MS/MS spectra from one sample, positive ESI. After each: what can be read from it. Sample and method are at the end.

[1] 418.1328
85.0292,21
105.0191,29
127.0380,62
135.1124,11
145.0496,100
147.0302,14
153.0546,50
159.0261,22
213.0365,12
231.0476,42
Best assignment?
Likely formula C17H20O11 ([M+NH4]+, ion C17H24NO11+). Class: Organooxygen compounds. (p = 0.97). Elutes at 148 s.
Assigned peaks: 85.0292 C4H5O2+; 105.0191 C3H5O4+; 127.0380 C6H7O3+; 145.0496 C6H9O4+; 153.0546 C8H9O3+; 213.0365 C9H9O6+; 231.0476 C9H11O7+
Ranked candidates for C17H20O11 [M+NH4]+: COC(=O)c1ccccc1OC1OC(COC(=O)CC(=O)O)C(O)C(O)C1O (in silico): 11%; something else: 89%

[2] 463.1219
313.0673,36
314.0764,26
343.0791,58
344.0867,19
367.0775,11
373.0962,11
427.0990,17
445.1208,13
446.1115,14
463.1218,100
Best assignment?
Composition C22H23O11+; not identified further. (p = 0.98). Elutes at 148 s.
Assigned peaks: 313.0673 C17H13O6+; 343.0791 C18H15O7+; 367.0775 C20H15O7+ loss of C2H8O4; 427.0990 C22H19O9+ loss of 2 H2O; 463.1218 C22H23O11+ precursor

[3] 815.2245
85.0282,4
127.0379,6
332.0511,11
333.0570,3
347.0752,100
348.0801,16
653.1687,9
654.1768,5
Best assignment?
Likely formula C35H42O22 ([M+H]+, ion C35H43O22+). (p = 0.92). Elutes at 150 s.
Assigned peaks: 127.0379 C6H7O3+; 347.0752 C17H15O8+; 653.1687 C29H33O17+
Ranked candidates for C35H42O22 [M+H]+: COc1cc(-c2oc3c(OC)c(O)cc(O)c3c(=O)c2OC2OC(COC(=O)CC(C)(O)CC(=O)OC3OC(CO)C(O)C(O)C3O)C(O)C(O)C2O)ccc1O: 16%; something else: 84%

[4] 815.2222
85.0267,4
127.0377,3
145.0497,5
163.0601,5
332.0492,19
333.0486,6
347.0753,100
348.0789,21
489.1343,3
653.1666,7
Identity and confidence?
Likely formula C35H42O22 ([M+H]+, ion C35H43O22+). (p = 0.92). Elutes at 154 s.
Assigned peaks: 85.0267 C4H5O2+; 145.0497 C6H9O4+; 163.0601 C6H11O5+; 347.0753 C17H15O8+; 653.1666 C29H33O17+
Ranked candidates for C35H42O22 [M+H]+: COc1cc(-c2oc3c(OC)c(O)cc(O)c3c(=O)c2OC2OC(COC(=O)CC(C)(O)CC(=O)OC3OC(CO)C(O)C(O)C3O)C(O)C(O)C2O)ccc1O: 16%; something else: 84%

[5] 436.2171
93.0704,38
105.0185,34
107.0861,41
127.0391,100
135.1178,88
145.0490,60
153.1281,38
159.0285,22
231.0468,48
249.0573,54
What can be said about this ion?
Likely formula C19H30O10 ([M+NH4]+, ion C19H34NO10+). Class: Prenol lipids. (p = 0.94). Elutes at 155 s.
Assigned peaks: 93.0704 C7H9+; 105.0185 C3H5O4+; 107.0861 C8H11+; 127.0391 C6H7O3+; 135.1178 C10H15+; 145.0490 C6H9O4+; 153.1281 C10H17O+; 159.0285 C6H7O5+; 249.0573 C9H13O8+
Ranked candidates for C19H30O10 [M+NH4]+: CC(C)C1=CC(OC2OC(COC(=O)CC(=O)O)C(O)C(O)C2O)C(C)(O)CC1: 13%; CC(C)C1=C(OC2OC(COC(=O)CC(=O)O)C(O)C(O)C2O)CC(C)(O)CC1: 3%; something else: 84%

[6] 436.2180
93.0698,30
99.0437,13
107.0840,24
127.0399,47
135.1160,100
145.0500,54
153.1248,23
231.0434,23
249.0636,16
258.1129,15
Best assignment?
Likely formula C19H30O10 ([M+NH4]+, ion C19H34NO10+). Class: Prenol lipids. (p = 0.95). Elutes at 156 s.
Assigned peaks: 93.0698 C7H9+; 99.0437 C5H7O2+; 107.0840 C8H11+; 127.0399 C6H7O3+; 135.1160 C10H15+; 145.0500 C6H9O4+
Ranked candidates for C19H30O10 [M+NH4]+: CC(C)C1=CC(OC2OC(COC(=O)CC(=O)O)C(O)C(O)C2O)C(C)(O)CC1: 13%; CC(C)C1=C(OC2OC(COC(=O)CC(=O)O)C(O)C(O)C2O)CC(C)(O)CC1: 3%; something else: 84%

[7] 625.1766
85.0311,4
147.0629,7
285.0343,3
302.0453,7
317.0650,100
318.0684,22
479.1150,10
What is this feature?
Level 3: C28H32O16 | [M+H]+ | isorhamnetin-3-O-rutinoside or isomer | COc1cc(-c2oc3cc(O)cc(O)c3c(=O)c2OC2OC(COC3OC(C)C(O)C(O)C3O)C(O)C(O)C2O)ccc1O The spectrum does not separate it from Isorhamnetin 3-O-neohesperidoside (COc1cc(-c2oc3cc(O)cc(O)c3c(=O)c2OC2OC(CO)C(O)C(O)C2OC2OC(C)C(O)C(O)C2O)ccc1O). Class: Flavonoids. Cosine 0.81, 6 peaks. Elutes at 158 s.
Assigned peaks: 317.0650 C16H13O7+

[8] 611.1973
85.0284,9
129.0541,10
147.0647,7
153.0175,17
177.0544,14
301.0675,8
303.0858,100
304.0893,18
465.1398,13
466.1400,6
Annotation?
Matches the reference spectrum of Hesperidin. Formula C28H34O15, ion [M+H]+, structure COc1ccc(C2CC(=O)c3c(O)cc(OC4OC(COC5OC(C)C(O)C(O)C5O)C(O)C(O)C4O)cc3O2)cc1O. The spectrum does not separate it from 7-[(2-O-alpha-L-Rhamnopyranosyl-beta-D-glucopyranosyl)oxy]-4',5-dihydroxy-3'-methoxyflavanone (COc1cc(C2CC(=O)c3c(O)cc(OC4OC(CO)C(O)C(O)C4OC4OC(C)C(O)C(O)C4O)cc3O2)ccc1O). (Phenylpropanoids and polyketides / Flavonoids). Elutes at 159 s.
Assigned peaks: 85.0284 C4H5O2+; 129.0541 C6H9O3+; 153.0175 C7H5O4+; 177.0544 C10H9O3+; 301.0675 C16H13O6+; 303.0858 C16H15O6+; 465.1398 C22H25O11+

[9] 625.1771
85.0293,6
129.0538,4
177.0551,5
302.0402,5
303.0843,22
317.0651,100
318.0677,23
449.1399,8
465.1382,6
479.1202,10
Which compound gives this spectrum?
Composition C28H33O16+; not identified further. Class: Flavonoids. (p = 1.00). Elutes at 159 s.
Assigned peaks: 85.0293 C4H5O2+; 129.0538 C6H9O3+; 177.0551 C10H9O3+; 303.0843 C16H15O6+; 317.0651 C16H13O7+; 449.1399 C22H25O10+; 465.1382 C22H25O11+; 479.1202 C22H23O12+

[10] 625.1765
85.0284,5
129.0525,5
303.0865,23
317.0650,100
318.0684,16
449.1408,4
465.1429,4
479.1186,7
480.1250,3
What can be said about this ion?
Composition C28H33O16+; not identified further. Class: Flavonoids. (p = 1.00). Elutes at 160 s.
Assigned peaks: 85.0284 C4H5O2+; 303.0865 C16H15O6+; 317.0650 C16H13O7+; 479.1186 C22H23O12+

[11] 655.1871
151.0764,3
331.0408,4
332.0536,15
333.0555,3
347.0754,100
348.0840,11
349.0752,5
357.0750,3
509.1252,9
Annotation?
Composition C29H35O17+; not identified further. Class: Flavonoids. (p = 1.00). Elutes at 163 s.
Assigned peaks: 347.0754 C17H15O8+; 349.0752 C13H17O11+; 509.1252 C23H25O13+

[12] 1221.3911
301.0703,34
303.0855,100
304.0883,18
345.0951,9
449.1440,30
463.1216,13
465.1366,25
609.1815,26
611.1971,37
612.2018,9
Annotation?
Composition C56H69O30+; not identified further. Class: Flavonoids. (p = 1.00). Elutes at 164 s.
Assigned peaks: 301.0703 C16H13O6+; 303.0855 C16H15O6+; 345.0951 C18H17O7+; 463.1216 C22H23O11+; 465.1366 C22H25O11+
Ranked candidates for C28H34O15 [2M+H]+: Hesperidin, COc1ccc(C2CC(=O)c3c(O)cc(OC4OC(COC5OC(C)C(O)C(O)C5O)C(O)C(O)C4O)cc3O2)cc1O: 30%; Neohesperidin, COc1ccc(C2CC(=O)c3c(O)cc(OC4OC(CO)C(O)C(O)C4OC4OC(C)C(O)C(O)C4O)cc3O2)cc1O: 15%; Clematin, COc1cc(C2CC(=O)c3c(O)cc(OC4OC(COC5OC(C)C(O)C(O)C5O)C(O)C(O)C4O)cc3O2)ccc1O: 4%; something else: 51%

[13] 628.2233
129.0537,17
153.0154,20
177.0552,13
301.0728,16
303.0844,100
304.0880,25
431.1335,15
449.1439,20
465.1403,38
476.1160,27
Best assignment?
Composition C28H38NO15+; not identified further. (p = 1.00). Elutes at 165 s.
Assigned peaks: 129.0537 C6H9O3+; 177.0552 C10H9O3+; 303.0844 C16H15O6+; 431.1335 C22H23O9+; 449.1439 C22H25O10+

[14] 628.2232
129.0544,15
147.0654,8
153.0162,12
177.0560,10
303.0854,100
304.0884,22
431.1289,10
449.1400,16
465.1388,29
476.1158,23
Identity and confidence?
[M+NH4]+ of C28H34O15: Hesperidin, COc1ccc(C2CC(=O)c3c(O)cc(OC4OC(COC5OC(C)C(O)C(O)C5O)C(O)C(O)C4O)cc3O2)cc1O, or an isomer much like it. (p = 0.96). Elutes at 166 s.
Assigned peaks: 129.0544 C6H9O3+; 147.0654 C6H11O4+; 153.0162 C7H5O4+; 303.0854 C16H15O6+; 431.1289 C22H23O9+; 449.1400 C22H25O10+; 465.1388 C22H25O11+
Ranked candidates for C28H34O15 [M+NH4]+: Hesperidin, COc1ccc(C2CC(=O)c3c(O)cc(OC4OC(COC5OC(C)C(O)C(O)C5O)C(O)C(O)C4O)cc3O2)cc1O: 36%; Neohesperidin, COc1ccc(C2CC(=O)c3c(O)cc(OC4OC(CO)C(O)C(O)C4OC4OC(C)C(O)C(O)C4O)cc3O2)cc1O: 11%; Clematin, COc1cc(C2CC(=O)c3c(O)cc(OC4OC(COC5OC(C)C(O)C(O)C5O)C(O)C(O)C4O)cc3O2)ccc1O: 4%; something else: 49%

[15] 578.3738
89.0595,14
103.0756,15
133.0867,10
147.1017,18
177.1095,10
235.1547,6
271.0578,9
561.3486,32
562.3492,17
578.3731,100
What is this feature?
Likely formula C25H52O13 ([M+NH4]+, ion C25H56NO13+). Class: Organooxygen compounds. (p = 0.92). Elutes at 168 s.
Assigned peaks: 89.0595 C4H9O2+; 103.0756 C5H11O2+; 133.0867 C6H13O3+; 147.1017 C7H15O3+; 235.1547 C11H23O5+; 561.3486 C25H53O13+ loss of NH3; 578.3731 C25H56NO13+ precursor
Ranked candidates for C25H52O13 [M+NH4]+: COCCOCCOCCOCCOCCOCCOCCOCCOCCOCCOCCOCCO: 53%; something else: 47%

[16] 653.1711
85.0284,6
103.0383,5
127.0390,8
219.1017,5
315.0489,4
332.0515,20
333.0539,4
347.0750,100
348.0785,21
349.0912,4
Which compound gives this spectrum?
Composition C29H33O17+; not identified further. (p = 1.00). Elutes at 172 s.
Assigned peaks: 85.0284 C4H5O2+; 103.0383 C4H7O3+; 127.0390 C6H7O3+; 219.1017 C13H15O3+; 347.0750 C17H15O8+

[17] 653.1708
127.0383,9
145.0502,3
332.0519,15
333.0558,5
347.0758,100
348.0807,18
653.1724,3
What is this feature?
Level 3: related to the [M+H]+ ion of Spinacetin 3-gentiobioside, COc1cc(-c2oc3cc(O)c(OC)c(O)c3c(=O)c2OC2OC(COC3OC(CO)C(O)C(O)C3O)C(O)C(O)C2O)ccc1O, with -H2O (-18.0106 Da). (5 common, 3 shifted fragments) Ion formula C29H33O17+. The formula is firmer than the structure. Elutes at 173 s.
Assigned peaks: 127.0383 C6H7O3+; 145.0502 C6H9O4+; 347.0758 C17H15O8+; 653.1724 C29H33O17+ precursor

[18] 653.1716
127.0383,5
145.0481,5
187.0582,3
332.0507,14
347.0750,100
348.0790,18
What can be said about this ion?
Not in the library, but it fragments like Spinacetin 3-gentiobioside (COc1cc(-c2oc3cc(O)c(OC)c(O)c3c(=O)c2OC2OC(COC3OC(CO)C(O)C(O)C3O)C(O)C(O)C2O)ccc1O) offset by -18.0106 = -H2O. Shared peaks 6, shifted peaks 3. Ion formula C29H33O17+. Probably water lost: an anhydro form, or an in-source dehydration ion of the same compound; the site is not known. Treat the relationship as a lead only. Elutes at 175 s.
Assigned peaks: 127.0383 C6H7O3+; 145.0481 C6H9O4+; 347.0750 C17H15O8+

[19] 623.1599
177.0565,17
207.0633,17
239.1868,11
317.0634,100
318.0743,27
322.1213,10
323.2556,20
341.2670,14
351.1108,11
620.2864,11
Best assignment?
Composition C28H31O16+; not identified further. (p = 0.95). Elutes at 182 s.
Assigned peaks: 207.0633 C11H11O4+; 317.0634 C16H13O7+

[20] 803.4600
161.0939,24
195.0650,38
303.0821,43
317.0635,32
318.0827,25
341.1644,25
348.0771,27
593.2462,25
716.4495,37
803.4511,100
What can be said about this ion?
Not annotated. Elutes at 200 s.

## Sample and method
Sample origin: Citrus sinensis
Mass spectrometer: maXis 4G
This injection: material: leaf; extract: ethanol (100%)
Data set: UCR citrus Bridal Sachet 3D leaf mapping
Keywords: citrus, orange, HLB, greening, leaf
